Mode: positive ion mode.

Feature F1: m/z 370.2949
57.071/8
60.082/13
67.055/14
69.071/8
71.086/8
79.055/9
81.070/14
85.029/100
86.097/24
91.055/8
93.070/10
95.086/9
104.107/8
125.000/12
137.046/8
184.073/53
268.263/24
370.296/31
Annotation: [M+H]+ of CAR 14:1, C21H39NO4 (rule-based lipid annotation). Eluted at 165 s.
Assigned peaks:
  57.071 C4H9+
  60.082 C3H10N+
  67.055 C5H7+
  69.071 C5H9+
  71.086 C5H11+
  79.055 C6H7+
  81.070 C6H9+
  85.029 C4H5O2+
  86.097 C5H12N+
  91.055 C7H7+
  93.070 C7H9+
  95.086 C7H11+
  104.107 C5H14NO+
  184.073 C9H12O4+•
  268.263 C17H34NO+
  370.296 C21H40NO4+ (precursor)

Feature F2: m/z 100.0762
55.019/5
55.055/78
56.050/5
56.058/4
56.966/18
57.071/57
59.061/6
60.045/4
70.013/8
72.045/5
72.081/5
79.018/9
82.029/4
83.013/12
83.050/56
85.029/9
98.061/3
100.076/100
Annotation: Ion formula C5H10NO+; adduct and structure open. Eluted at 147 s.
Assigned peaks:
  55.019 C3H3O+
  55.055 C4H7+
  56.050 C3H6N+
  57.071 C4H9+
  60.045 C2H6NO+
  72.045 C3H6NO+
  72.081 C4H10N+
  83.050 C5H7O+
  100.076 C5H10NO+ (precursor)

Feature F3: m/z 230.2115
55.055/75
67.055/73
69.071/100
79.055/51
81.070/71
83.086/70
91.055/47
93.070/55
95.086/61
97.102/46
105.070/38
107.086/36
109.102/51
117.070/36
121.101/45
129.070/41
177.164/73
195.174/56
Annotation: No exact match. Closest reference: Amafolone, CC12CCC3C(CCC4CC(N)C(O)CC43C)C1CCC2=O ([M+H]+ 306.2428), shifted by -76.0313 (-C6H4). Likely C13H27NO2, observed as [M+H]+. Treat the relationship as a lead only. Eluted at 154 s.
Assigned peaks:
  55.055 C4H7+
  67.055 C5H7+
  69.071 C5H9+
  79.055 C6H7+
  81.070 C6H9+
  83.086 C6H11+
  91.055 C7H7+
  93.070 C7H9+
  95.086 C7H11+
  105.070 C8H9+
  107.086 C8H11+
  109.102 C8H13+
  121.101 C9H13+
  177.164 C13H21+
  195.174 C13H23O+

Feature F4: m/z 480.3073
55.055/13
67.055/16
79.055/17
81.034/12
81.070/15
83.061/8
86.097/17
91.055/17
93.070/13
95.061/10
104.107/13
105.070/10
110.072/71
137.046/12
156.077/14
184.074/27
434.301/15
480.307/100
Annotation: lysophosphatidylcholine; LPC 15:1; C23H46NO7P; [M+H]+. Eluted at 150 s.
Assigned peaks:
  55.055 C4H7+
  67.055 C5H7+
  79.055 C6H7+
  81.034 C5H5O+
  81.070 C6H9+
  86.097 C5H12N+
  91.055 C7H7+
  93.070 C7H9+
  104.107 C5H14NO+
  105.070 C8H9+
  184.074 C5H15NO4P+
  480.307 C23H47NO7P+ (precursor)

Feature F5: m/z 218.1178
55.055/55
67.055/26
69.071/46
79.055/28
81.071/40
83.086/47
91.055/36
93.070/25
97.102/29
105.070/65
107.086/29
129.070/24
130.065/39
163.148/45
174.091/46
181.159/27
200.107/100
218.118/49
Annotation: Ion formula C13H16NO2+; adduct and structure open. Eluted at 149 s.
Assigned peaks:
  55.055 C4H7+
  67.055 C5H7+
  69.071 C5H9+
  79.055 C6H7+
  81.071 C6H9+
  83.086 C6H11+
  91.055 C7H7+
  93.070 C7H9+
  97.102 C7H13+
  105.070 C8H9+
  107.086 C8H11+
  129.070 C10H9+
  130.065 C9H8N+
  174.091 C11H12NO+
  200.107 C13H14NO+
  218.118 C13H16NO2+ (precursor)

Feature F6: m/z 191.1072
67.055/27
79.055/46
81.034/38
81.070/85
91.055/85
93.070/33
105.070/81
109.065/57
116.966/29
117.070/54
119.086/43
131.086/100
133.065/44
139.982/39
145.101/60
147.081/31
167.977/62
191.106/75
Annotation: Ion formula C12H15O2+; adduct and structure open. Eluted at 142 s.
Candidates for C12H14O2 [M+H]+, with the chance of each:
  Ligustilide, CCCC=C1OC(=O)C2=C1CCC=C2 19%
  other 81%
Assigned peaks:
  67.055 C5H7+
  79.055 C6H7+
  81.034 C5H5O+
  81.070 C6H9+
  91.055 C7H7+
  93.070 C7H9+
  105.070 C8H9+
  109.065 C7H9O+
  117.070 C9H9+
  119.086 C9H11+
  131.086 C10H11+
  133.065 C9H9O+
  145.101 C11H13+
  147.081 C10H11O+
  191.106 C12H15O2+ (precursor)

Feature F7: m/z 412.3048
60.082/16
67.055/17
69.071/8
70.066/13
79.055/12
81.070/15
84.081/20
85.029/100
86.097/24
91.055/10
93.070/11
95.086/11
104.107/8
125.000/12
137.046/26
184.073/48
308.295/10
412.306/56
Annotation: Lipid: CAR 16:2;O (C23H41NO5, [M+H]+). Eluted at 160 s.
Assigned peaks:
  60.082 C3H10N+
  67.055 C5H7+
  69.071 C5H9+
  70.066 C4H8N+
  79.055 C6H7+
  81.070 C6H9+
  84.081 C5H10N+
  85.029 C4H5O2+
  86.097 C5H12N+
  91.055 C7H7+
  93.070 C7H9+
  95.086 C7H11+
  104.107 C5H14NO+
  184.073 C9H12O4+•
  308.295 C20H38NO+
  412.306 C23H42NO5+ (precursor)

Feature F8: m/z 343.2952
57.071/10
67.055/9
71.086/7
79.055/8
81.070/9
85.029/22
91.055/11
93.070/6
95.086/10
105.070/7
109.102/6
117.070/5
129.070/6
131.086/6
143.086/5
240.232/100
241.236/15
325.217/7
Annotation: Ion formula C19H39N2O3+; adduct and structure open. Eluted at 158 s.
Assigned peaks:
  57.071 C4H9+
  67.055 C5H7+
  71.086 C5H11+
  79.055 C6H7+
  81.070 C6H9+
  85.029 C4H5O2+
  91.055 C7H7+
  93.070 C7H9+
  95.086 C7H11+
  105.070 C8H9+
  109.102 C8H13+
  117.070 C9H9+
  129.070 C10H9+
  131.086 C10H11+
  143.086 C11H11+
  240.232 C15H30NO+

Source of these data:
Organism: Mus musculus
Instrument: Q Exactive
Extract: aqueous only, no organic extraction
Material: heart slices
Latitude and longitude as deposited: 35.19 N, 97.44 W
Method: C8 column, positive mode, Q Exactive
Title: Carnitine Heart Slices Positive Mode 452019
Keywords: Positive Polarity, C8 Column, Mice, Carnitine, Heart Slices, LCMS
